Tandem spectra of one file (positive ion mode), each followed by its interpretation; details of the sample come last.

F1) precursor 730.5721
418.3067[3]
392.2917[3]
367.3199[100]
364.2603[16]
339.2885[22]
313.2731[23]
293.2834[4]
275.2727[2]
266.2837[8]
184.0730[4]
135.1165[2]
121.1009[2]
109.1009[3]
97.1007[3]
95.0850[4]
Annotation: Lipid PE O-36:2 (C41H80NO7P, [M+H]+), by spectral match. (ether phosphatidylethanolamine). RT = 61.0 min.
Assigned peaks: m/z 95.0850 C7H11+ | m/z 97.1007 C7H13+ | m/z 109.1009 C8H13+ | m/z 121.1009 C9H13+ | m/z 135.1165 C10H15+ | m/z 184.0730 C5H15NO4P+ | m/z 266.2837 C18H36N+ | m/z 275.2727 C20H35+ | m/z 293.2834 C20H37O+ | m/z 313.2731 C19H37O3+ | m/z 339.2885 C21H39O3+ | m/z 364.2603 C18H39NO4P+ | m/z 367.3199 C23H43O3+ | m/z 392.2917 C20H43NO4P+ | m/z 418.3067 C22H45NO4P+

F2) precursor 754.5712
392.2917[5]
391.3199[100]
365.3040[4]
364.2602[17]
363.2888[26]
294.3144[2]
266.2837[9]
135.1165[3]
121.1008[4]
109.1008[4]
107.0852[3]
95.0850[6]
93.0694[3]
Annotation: C43H80NO7P, seen as [M+H]+: PE O-38:4. Only the total of carbons and double bonds is known. Belongs to ether phosphatidylethanolamine. RT = 60.0 min.
Assigned peaks: m/z 93.0694 C7H9+ | m/z 95.0850 C7H11+ | m/z 107.0852 C8H11+ | m/z 109.1008 C8H13+ | m/z 121.1008 C9H13+ | m/z 135.1165 C10H15+ | m/z 266.2837 C18H36N+ | m/z 294.3144 C20H40N+ | m/z 363.2888 C23H39O3+ | m/z 364.2602 C18H39NO4P+ | m/z 365.3040 C23H41O3+ | m/z 391.3199 C25H43O3+ | m/z 392.2917 C20H43NO4P+

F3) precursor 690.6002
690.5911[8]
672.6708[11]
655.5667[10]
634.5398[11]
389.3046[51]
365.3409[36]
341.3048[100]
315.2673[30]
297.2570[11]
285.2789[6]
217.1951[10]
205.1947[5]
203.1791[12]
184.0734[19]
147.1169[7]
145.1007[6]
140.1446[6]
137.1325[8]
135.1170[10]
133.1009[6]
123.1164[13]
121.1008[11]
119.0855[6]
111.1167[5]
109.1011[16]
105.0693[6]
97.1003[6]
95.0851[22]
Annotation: [M+NH4]+ of DG 18:0_22:4, C43H76O5 (rule-based lipid annotation). RT = 64.4 min.
Assigned peaks: m/z 95.0851 C7H11+ | m/z 97.1003 C7H13+ | m/z 105.0693 C8H9+ | m/z 109.1011 C8H13+ | m/z 111.1167 C8H15+ | m/z 119.0855 C9H11+ | m/z 121.1008 C9H13+ | m/z 123.1164 C9H15+ | m/z 133.1009 C10H13+ | m/z 135.1170 C10H15+ | m/z 137.1325 C10H17+ | m/z 145.1007 C11H13+ | m/z 147.1169 C11H15+ | m/z 203.1791 C15H23+ | m/z 205.1947 C15H25+ | m/z 217.1951 C16H25+ | m/z 285.2789 C18H37O2+ | m/z 297.2570 C22H33+ | m/z 315.2673 C22H35O+ | m/z 341.3048 C21H41O3+ | m/z 365.3409 C24H45O2+ | m/z 389.3046 C25H41O3+ | m/z 634.5398 C39H72NO5+ | m/z 655.5667 C43H75O4+

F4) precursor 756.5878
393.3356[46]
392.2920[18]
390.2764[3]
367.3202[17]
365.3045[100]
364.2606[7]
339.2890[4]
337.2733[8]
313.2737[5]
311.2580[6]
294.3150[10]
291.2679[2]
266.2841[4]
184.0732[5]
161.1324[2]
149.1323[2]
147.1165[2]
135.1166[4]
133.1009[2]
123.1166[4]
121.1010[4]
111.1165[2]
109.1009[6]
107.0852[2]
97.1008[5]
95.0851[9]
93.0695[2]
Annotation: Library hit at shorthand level: PE O-38:3 | C43H82NO7P | [M+H]+. Belongs to ether phosphatidylethanolamine. RT = 62.4 min.
Assigned peaks: m/z 93.0695 C7H9+ | m/z 95.0851 C7H11+ | m/z 97.1008 C7H13+ | m/z 107.0852 C8H11+ | m/z 109.1009 C8H13+ | m/z 111.1165 C8H15+ | m/z 121.1010 C9H13+ | m/z 123.1166 C9H15+ | m/z 133.1009 C10H13+ | m/z 135.1166 C10H15+ | m/z 147.1165 C11H15+ | m/z 149.1323 C11H17+ | m/z 161.1324 C12H17+ | m/z 291.2679 C20H35O+ | m/z 294.3150 C20H40N+ | m/z 337.2733 C21H37O3+ | m/z 339.2890 C21H39O3+ | m/z 364.2606 C18H39NO4P+ | m/z 365.3045 C23H41O3+ | m/z 367.3202 C23H43O3+ | m/z 393.3356 C25H45O3+

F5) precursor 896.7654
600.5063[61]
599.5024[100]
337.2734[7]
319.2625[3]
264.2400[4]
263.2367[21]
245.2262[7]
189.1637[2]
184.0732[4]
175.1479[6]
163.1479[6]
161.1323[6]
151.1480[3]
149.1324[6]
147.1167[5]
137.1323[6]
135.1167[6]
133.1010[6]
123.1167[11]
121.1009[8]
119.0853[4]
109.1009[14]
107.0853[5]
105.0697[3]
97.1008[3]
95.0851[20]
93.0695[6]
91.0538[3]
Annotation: Lipid: TG 54:6 (C57H98O6, [M+NH4]+). Sum composition; the individual chains are not resolved. RT = 70.1 min.
Assigned peaks: m/z 93.0695 C7H9+ | m/z 95.0851 C7H11+ | m/z 107.0853 C8H11+ | m/z 109.1009 C8H13+ | m/z 121.1009 C9H13+ | m/z 123.1167 C9H15+ | m/z 133.1010 C10H13+ | m/z 135.1167 C10H15+ | m/z 137.1323 C10H17+ | m/z 147.1167 C11H15+ | m/z 149.1324 C11H17+ | m/z 161.1323 C12H17+ | m/z 163.1479 C12H19+ | m/z 175.1479 C13H19+ | m/z 245.2262 C18H29+ | m/z 263.2367 C18H31O+ | m/z 337.2734 C21H37O3+ | m/z 599.5024 C39H67O4+

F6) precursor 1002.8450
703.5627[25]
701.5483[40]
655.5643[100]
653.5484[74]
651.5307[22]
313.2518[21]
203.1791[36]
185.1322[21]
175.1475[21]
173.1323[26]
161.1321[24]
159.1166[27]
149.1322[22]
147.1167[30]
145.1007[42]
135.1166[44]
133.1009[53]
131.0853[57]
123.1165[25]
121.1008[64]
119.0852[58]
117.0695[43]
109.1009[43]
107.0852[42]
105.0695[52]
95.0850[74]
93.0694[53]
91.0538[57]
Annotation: Level 3: TG 62:9 | C65H108O6 | [M+NH4]+. Sum composition; the individual chains are not resolved. RT = 71.9 min.
Assigned peaks: m/z 91.0538 C7H7+ | m/z 93.0694 C7H9+ | m/z 95.0850 C7H11+ | m/z 105.0695 C8H9+ | m/z 107.0852 C8H11+ | m/z 109.1009 C8H13+ | m/z 117.0695 C9H9+ | m/z 119.0852 C9H11+ | m/z 121.1008 C9H13+ | m/z 123.1165 C9H15+ | m/z 131.0853 C10H11+ | m/z 133.1009 C10H13+ | m/z 135.1166 C10H15+ | m/z 145.1007 C11H13+ | m/z 147.1167 C11H15+ | m/z 149.1322 C11H17+ | m/z 159.1166 C12H15+ | m/z 161.1321 C12H17+ | m/z 173.1323 C13H17+ | m/z 175.1475 C13H19+ | m/z 185.1322 C14H17+ | m/z 203.1791 C15H23+ | m/z 313.2518 C22H33O+ | m/z 651.5307 C43H71O4+ | m/z 653.5484 C43H73O4+ | m/z 655.5643 C43H75O4+ | m/z 701.5483 C47H73O4+ | m/z 703.5627 C47H75O4+

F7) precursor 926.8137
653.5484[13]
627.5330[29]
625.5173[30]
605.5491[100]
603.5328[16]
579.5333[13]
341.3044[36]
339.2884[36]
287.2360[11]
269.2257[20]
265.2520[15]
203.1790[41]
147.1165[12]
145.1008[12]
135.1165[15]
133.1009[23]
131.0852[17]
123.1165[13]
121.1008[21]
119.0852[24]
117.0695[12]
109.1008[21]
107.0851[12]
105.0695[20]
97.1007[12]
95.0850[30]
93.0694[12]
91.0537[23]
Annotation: [M+NH4]+ of TG 56:5, C59H104O6 (rule-based lipid annotation). RT = 72.1 min.
Assigned peaks: m/z 91.0537 C7H7+ | m/z 93.0694 C7H9+ | m/z 95.0850 C7H11+ | m/z 97.1007 C7H13+ | m/z 105.0695 C8H9+ | m/z 107.0851 C8H11+ | m/z 109.1008 C8H13+ | m/z 117.0695 C9H9+ | m/z 119.0852 C9H11+ | m/z 121.1008 C9H13+ | m/z 123.1165 C9H15+ | m/z 131.0852 C10H11+ | m/z 133.1009 C10H13+ | m/z 135.1165 C10H15+ | m/z 145.1008 C11H13+ | m/z 147.1165 C11H15+ | m/z 203.1790 C15H23+ | m/z 265.2520 C18H33O+ | m/z 269.2257 C20H29+ | m/z 287.2360 C20H31O+ | m/z 339.2884 C21H39O3+ | m/z 341.3044 C21H41O3+ | m/z 579.5333 C37H71O4+ | m/z 603.5328 C39H71O4+ | m/z 605.5491 C39H73O4+ | m/z 625.5173 C41H69O4+ | m/z 627.5330 C41H71O4+ | m/z 653.5484 C43H73O4+

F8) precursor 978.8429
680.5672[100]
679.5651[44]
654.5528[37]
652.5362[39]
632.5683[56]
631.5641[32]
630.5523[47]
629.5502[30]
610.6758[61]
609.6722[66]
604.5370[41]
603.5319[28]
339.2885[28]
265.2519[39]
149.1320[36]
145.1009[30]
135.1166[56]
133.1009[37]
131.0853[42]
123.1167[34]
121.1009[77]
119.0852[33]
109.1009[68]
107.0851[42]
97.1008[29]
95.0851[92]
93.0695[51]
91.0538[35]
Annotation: Level 4: C63H112NO6+. RT = 72.1 min.
Assigned peaks: m/z 91.0538 C7H7+ | m/z 93.0695 C7H9+ | m/z 95.0851 C7H11+ | m/z 97.1008 C7H13+ | m/z 107.0851 C8H11+ | m/z 109.1009 C8H13+ | m/z 119.0852 C9H11+ | m/z 121.1009 C9H13+ | m/z 123.1167 C9H15+ | m/z 131.0853 C10H11+ | m/z 133.1009 C10H13+ | m/z 135.1166 C10H15+ | m/z 145.1009 C11H13+ | m/z 149.1320 C11H17+ | m/z 265.2519 C18H33O+ | m/z 339.2885 C21H39O3+ | m/z 603.5319 C39H71O4+ | m/z 629.5502 C41H73O4+ | m/z 631.5641 C41H75O4+ | m/z 679.5651 C45H75O4+

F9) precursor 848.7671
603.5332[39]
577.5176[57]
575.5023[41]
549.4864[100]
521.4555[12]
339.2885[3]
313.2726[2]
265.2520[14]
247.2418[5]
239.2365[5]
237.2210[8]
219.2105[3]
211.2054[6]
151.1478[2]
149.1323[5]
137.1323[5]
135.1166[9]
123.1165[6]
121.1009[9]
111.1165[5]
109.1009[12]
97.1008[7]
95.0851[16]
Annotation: triacylglycerol; TG 50:2; C53H98O6; [M+NH4]+. RT = 71.3 min.
Assigned peaks: m/z 95.0851 C7H11+ | m/z 97.1008 C7H13+ | m/z 109.1009 C8H13+ | m/z 111.1165 C8H15+ | m/z 121.1009 C9H13+ | m/z 123.1165 C9H15+ | m/z 135.1166 C10H15+ | m/z 137.1323 C10H17+ | m/z 149.1323 C11H17+ | m/z 211.2054 C14H27O+ | m/z 237.2210 C16H29O+ | m/z 239.2365 C16H31O+ | m/z 247.2418 C18H31+ | m/z 265.2520 C18H33O+ | m/z 521.4555 C33H61O4+ | m/z 549.4864 C35H65O4+ | m/z 575.5023 C37H67O4+ | m/z 577.5176 C37H69O4+ | m/z 603.5332 C39H71O4+

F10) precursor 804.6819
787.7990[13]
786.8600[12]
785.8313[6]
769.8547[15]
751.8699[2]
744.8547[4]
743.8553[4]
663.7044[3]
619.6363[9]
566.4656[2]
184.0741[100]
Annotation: Lipid: PC O-38:0 (C46H94NO7P, [M+H]+). Sum composition; the individual chains are not resolved. RT = 67.7 min.
Assigned peaks: m/z 619.6363 C42H83O2+

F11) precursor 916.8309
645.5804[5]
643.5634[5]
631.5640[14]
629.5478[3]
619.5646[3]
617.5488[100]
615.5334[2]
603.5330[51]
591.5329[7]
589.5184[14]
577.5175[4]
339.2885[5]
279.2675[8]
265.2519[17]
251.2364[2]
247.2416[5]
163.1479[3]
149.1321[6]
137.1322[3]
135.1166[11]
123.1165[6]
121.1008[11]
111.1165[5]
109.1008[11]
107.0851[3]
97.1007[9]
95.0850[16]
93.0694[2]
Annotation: [M+NH4]+ of TG 55:3, C58H106O6 (rule-based lipid annotation). RT = 72.5 min.
Assigned peaks: m/z 95.0850 C7H11+ | m/z 97.1007 C7H13+ | m/z 109.1008 C8H13+ | m/z 111.1165 C8H15+ | m/z 121.1008 C9H13+ | m/z 123.1165 C9H15+ | m/z 135.1166 C10H15+ | m/z 149.1321 C11H17+ | m/z 247.2416 C18H31+ | m/z 265.2519 C18H33O+ | m/z 279.2675 C19H35O+ | m/z 339.2885 C21H39O3+ | m/z 577.5175 C37H69O4+ | m/z 589.5184 C38H69O4+ | m/z 591.5329 C38H71O4+ | m/z 603.5330 C39H71O4+ | m/z 617.5488 C40H73O4+ | m/z 631.5640 C41H75O4+ | m/z 643.5634 C42H75O4+ | m/z 645.5804 C42H77O4+

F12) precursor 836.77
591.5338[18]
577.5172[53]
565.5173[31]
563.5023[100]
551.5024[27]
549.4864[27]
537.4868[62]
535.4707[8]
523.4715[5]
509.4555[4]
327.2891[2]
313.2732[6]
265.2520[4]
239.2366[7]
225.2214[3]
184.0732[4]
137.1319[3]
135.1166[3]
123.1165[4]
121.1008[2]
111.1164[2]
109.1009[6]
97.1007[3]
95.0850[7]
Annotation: [M+NH4]+ of TG 49:1, C52H98O6 (rule-based lipid annotation). RT = 71.8 min.
Assigned peaks: m/z 95.0850 C7H11+ | m/z 109.1009 C8H13+ | m/z 123.1165 C9H15+ | m/z 239.2366 C16H31O+ | m/z 265.2520 C18H33O+ | m/z 313.2732 C19H37O3+ | m/z 509.4555 C32H61O4+ | m/z 523.4715 C33H63O4+ | m/z 535.4707 C34H63O4+ | m/z 537.4868 C34H65O4+ | m/z 549.4864 C35H65O4+ | m/z 551.5024 C35H67O4+ | m/z 563.5023 C36H67O4+ | m/z 565.5173 C36H69O4+ | m/z 577.5172 C37H69O4+ | m/z 591.5338 C38H71O4+

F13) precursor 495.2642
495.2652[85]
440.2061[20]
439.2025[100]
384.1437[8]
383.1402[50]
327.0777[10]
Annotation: Tris(tert-butylphenyl) phosphate, C30H39O4P, [M+H]+, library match (level 2). SMILES c1(OP(=O)(Oc2ccccc2C(C)(C)C)Oc2ccccc2C(C)(C)C)ccccc1C(C)(C)C. RT = 59.4 min.
Assigned peaks: m/z 327.0777 C18H16O4P+ | m/z 383.1402 C22H24O4P+ | m/z 439.2025 C26H32O4P+ | m/z 495.2652 C30H40O4P+ (precursor)

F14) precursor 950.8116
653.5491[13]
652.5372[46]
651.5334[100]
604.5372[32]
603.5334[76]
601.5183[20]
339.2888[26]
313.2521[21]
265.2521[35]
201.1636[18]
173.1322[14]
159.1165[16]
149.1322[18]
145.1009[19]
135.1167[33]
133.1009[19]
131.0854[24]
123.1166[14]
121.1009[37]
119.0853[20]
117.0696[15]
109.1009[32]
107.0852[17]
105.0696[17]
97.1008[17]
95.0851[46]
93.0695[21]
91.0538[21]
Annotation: Level 3: TG 58:7 | C61H104O6 | [M+NH4]+. RT = 71.3 min.
Assigned peaks: m/z 91.0538 C7H7+ | m/z 93.0695 C7H9+ | m/z 95.0851 C7H11+ | m/z 97.1008 C7H13+ | m/z 105.0696 C8H9+ | m/z 107.0852 C8H11+ | m/z 109.1009 C8H13+ | m/z 117.0696 C9H9+ | m/z 119.0853 C9H11+ | m/z 121.1009 C9H13+ | m/z 123.1166 C9H15+ | m/z 131.0854 C10H11+ | m/z 133.1009 C10H13+ | m/z 135.1167 C10H15+ | m/z 145.1009 C11H13+ | m/z 149.1322 C11H17+ | m/z 159.1165 C12H15+ | m/z 173.1322 C13H17+ | m/z 201.1636 C15H21+ | m/z 265.2521 C18H33O+ | m/z 313.2521 C22H33O+ | m/z 339.2888 C21H39O3+ | m/z 601.5183 C39H69O4+ | m/z 603.5334 C39H71O4+ | m/z 651.5334 C43H71O4+ | m/z 653.5491 C43H73O4+

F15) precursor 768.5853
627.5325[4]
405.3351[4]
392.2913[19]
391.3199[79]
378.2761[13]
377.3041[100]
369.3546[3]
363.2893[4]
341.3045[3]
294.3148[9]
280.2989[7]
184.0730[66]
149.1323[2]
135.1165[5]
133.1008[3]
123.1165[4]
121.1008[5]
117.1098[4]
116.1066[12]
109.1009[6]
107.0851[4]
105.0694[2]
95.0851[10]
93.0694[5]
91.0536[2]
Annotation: ether phosphatidylcholine; PC O-36:4; C44H82NO7P; [M+H]+. RT = 61.7 min.
Assigned peaks: m/z 93.0694 C7H9+ | m/z 95.0851 C7H11+ | m/z 107.0851 C8H11+ | m/z 109.1009 C8H13+ | m/z 116.1066 C6H14NO+ | m/z 121.1008 C9H13+ | m/z 135.1165 C10H15+ | m/z 184.0730 C5H15NO4P+ | m/z 280.2989 C19H38N+ | m/z 294.3148 C20H40N+ | m/z 363.2893 C23H39O3+ | m/z 377.3041 C24H41O3+ | m/z 378.2761 C19H41NO4P+ | m/z 391.3199 C25H43O3+ | m/z 392.2913 C20H43NO4P+

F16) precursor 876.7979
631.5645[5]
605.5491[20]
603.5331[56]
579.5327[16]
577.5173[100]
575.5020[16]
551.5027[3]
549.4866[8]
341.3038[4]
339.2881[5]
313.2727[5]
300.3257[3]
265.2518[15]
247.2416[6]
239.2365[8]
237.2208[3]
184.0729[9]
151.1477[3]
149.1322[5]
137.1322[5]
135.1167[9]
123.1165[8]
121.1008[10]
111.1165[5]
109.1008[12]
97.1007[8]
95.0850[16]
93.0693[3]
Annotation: Lipid: TG 52:2 (C55H102O6, [M+NH4]+). Only the total of carbons and double bonds is known. RT = 72.5 min.
Assigned peaks: m/z 95.0850 C7H11+ | m/z 97.1007 C7H13+ | m/z 109.1008 C8H13+ | m/z 111.1165 C8H15+ | m/z 121.1008 C9H13+ | m/z 123.1165 C9H15+ | m/z 135.1167 C10H15+ | m/z 137.1322 C10H17+ | m/z 149.1322 C11H17+ | m/z 239.2365 C16H31O+ | m/z 247.2416 C18H31+ | m/z 265.2518 C18H33O+ | m/z 313.2727 C19H37O3+ | m/z 339.2881 C21H39O3+ | m/z 341.3038 C21H41O3+ | m/z 549.4866 C35H65O4+ | m/z 575.5020 C37H67O4+ | m/z 577.5173 C37H69O4+ | m/z 579.5327 C37H71O4+ | m/z 603.5331 C39H71O4+ | m/z 605.5491 C39H73O4+ | m/z 631.5645 C41H75O4+

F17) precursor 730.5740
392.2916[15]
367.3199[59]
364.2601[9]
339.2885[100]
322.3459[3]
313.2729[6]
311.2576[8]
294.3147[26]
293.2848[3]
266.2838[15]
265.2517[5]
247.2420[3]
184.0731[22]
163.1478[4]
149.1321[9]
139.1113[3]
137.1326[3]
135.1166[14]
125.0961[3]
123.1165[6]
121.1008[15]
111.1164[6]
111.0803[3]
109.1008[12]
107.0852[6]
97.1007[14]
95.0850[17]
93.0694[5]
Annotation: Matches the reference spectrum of PE O-36:2: C41H80NO7P, ion [M+H]+. Belongs to ether phosphatidylethanolamine. RT = 62.1 min.
Assigned peaks: m/z 93.0694 C7H9+ | m/z 95.0850 C7H11+ | m/z 97.1007 C7H13+ | m/z 107.0852 C8H11+ | m/z 109.1008 C8H13+ | m/z 111.0803 C7H11O+ | m/z 111.1164 C8H15+ | m/z 121.1008 C9H13+ | m/z 123.1165 C9H15+ | m/z 125.0961 C8H13O+ | m/z 135.1166 C10H15+ | m/z 137.1326 C10H17+ | m/z 139.1113 C9H15O+ | m/z 149.1321 C11H17+ | m/z 163.1478 C12H19+ | m/z 184.0731 C5H15NO4P+ | m/z 247.2420 C18H31+ | m/z 265.2517 C18H33O+ | m/z 266.2838 C18H36N+ | m/z 294.3147 C20H40N+ | m/z 313.2729 C19H37O3+ | m/z 339.2885 C21H39O3+ | m/z 364.2601 C18H39NO4P+ | m/z 367.3199 C23H43O3+ | m/z 392.2916 C20H43NO4P+

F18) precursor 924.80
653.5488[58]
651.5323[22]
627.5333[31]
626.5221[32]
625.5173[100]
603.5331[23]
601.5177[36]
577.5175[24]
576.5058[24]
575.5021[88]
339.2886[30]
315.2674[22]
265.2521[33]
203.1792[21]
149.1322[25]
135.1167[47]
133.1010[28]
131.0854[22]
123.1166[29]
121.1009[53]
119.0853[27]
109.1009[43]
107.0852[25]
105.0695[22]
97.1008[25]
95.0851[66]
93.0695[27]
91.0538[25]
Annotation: Level 3: TG 56:6 | C59H102O6 | [M+NH4]+. RT = 71.2 min.
Assigned peaks: m/z 91.0538 C7H7+ | m/z 93.0695 C7H9+ | m/z 95.0851 C7H11+ | m/z 97.1008 C7H13+ | m/z 105.0695 C8H9+ | m/z 107.0852 C8H11+ | m/z 109.1009 C8H13+ | m/z 119.0853 C9H11+ | m/z 121.1009 C9H13+ | m/z 123.1166 C9H15+ | m/z 131.0854 C10H11+ | m/z 133.1010 C10H13+ | m/z 135.1167 C10H15+ | m/z 149.1322 C11H17+ | m/z 203.1792 C15H23+ | m/z 265.2521 C18H33O+ | m/z 315.2674 C22H35O+ | m/z 339.2886 C21H39O3+ | m/z 575.5021 C37H67O4+ | m/z 577.5175 C37H69O4+ | m/z 601.5177 C39H69O4+ | m/z 603.5331 C39H71O4+ | m/z 625.5173 C41H69O4+ | m/z 627.5333 C41H71O4+ | m/z 651.5323 C43H71O4+ | m/z 653.5488 C43H73O4+

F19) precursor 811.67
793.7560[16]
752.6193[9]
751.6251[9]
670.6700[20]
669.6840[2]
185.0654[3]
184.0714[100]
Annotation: Lipid: SM 42:3;O2 (C47H91N2O6P, [M+H]+). Sum composition; the individual chains are not resolved. RT = 60.5 min

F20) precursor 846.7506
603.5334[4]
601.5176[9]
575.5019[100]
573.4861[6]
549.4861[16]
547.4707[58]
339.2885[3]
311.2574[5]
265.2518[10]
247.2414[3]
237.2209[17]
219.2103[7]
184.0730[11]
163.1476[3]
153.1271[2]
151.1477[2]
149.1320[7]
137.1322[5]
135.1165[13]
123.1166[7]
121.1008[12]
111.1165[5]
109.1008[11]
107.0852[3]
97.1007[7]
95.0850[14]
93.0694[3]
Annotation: Lipid: TG 50:3 (C53H96O6, [M+NH4]+). Sum composition; the individual chains are not resolved. RT = 70.6 min.
Assigned peaks: m/z 95.0850 C7H11+ | m/z 97.1007 C7H13+ | m/z 109.1008 C8H13+ | m/z 111.1165 C8H15+ | m/z 121.1008 C9H13+ | m/z 123.1166 C9H15+ | m/z 135.1165 C10H15+ | m/z 137.1322 C10H17+ | m/z 149.1320 C11H17+ | m/z 219.2103 C16H27+ | m/z 237.2209 C16H29O+ | m/z 265.2518 C18H33O+ | m/z 311.2574 C19H35O3+ | m/z 547.4707 C35H63O4+ | m/z 549.4861 C35H65O4+ | m/z 573.4861 C37H65O4+ | m/z 575.5019 C37H67O4+ | m/z 601.5176 C39H69O4+

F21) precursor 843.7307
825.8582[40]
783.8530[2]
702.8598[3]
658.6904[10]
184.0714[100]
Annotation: SM 44:1;O2, C49H99N2O6P, [M+H]+; sphingomyelin by its class-specific fragments. Only the total of carbons and double bonds is known. RT = 66.4 min

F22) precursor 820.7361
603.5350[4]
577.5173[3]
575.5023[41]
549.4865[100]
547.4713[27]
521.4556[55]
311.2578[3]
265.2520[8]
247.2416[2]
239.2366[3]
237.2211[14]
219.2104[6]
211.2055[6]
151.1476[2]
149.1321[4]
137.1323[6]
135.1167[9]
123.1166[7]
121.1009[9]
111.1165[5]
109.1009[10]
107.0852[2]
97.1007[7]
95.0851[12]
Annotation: Level 3: TG 48:2 | C51H94O6 | [M+NH4]+. RT = 70.5 min.
Assigned peaks: m/z 95.0851 C7H11+ | m/z 97.1007 C7H13+ | m/z 109.1009 C8H13+ | m/z 111.1165 C8H15+ | m/z 121.1009 C9H13+ | m/z 123.1166 C9H15+ | m/z 135.1167 C10H15+ | m/z 137.1323 C10H17+ | m/z 149.1321 C11H17+ | m/z 211.2055 C14H27O+ | m/z 219.2104 C16H27+ | m/z 237.2211 C16H29O+ | m/z 265.2520 C18H33O+ | m/z 521.4556 C33H61O4+ | m/z 547.4713 C35H63O4+ | m/z 549.4865 C35H65O4+ | m/z 575.5023 C37H67O4+

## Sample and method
Organism: Homo sapiens
Instrument: LTQ Orbitrap Velos
Preparation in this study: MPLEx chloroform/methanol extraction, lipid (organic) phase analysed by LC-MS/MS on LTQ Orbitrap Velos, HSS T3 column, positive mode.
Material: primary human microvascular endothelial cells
Treatment: mock infection
Time: 36 h
Extract: MPLEx chloroform phase (lipids)
Method: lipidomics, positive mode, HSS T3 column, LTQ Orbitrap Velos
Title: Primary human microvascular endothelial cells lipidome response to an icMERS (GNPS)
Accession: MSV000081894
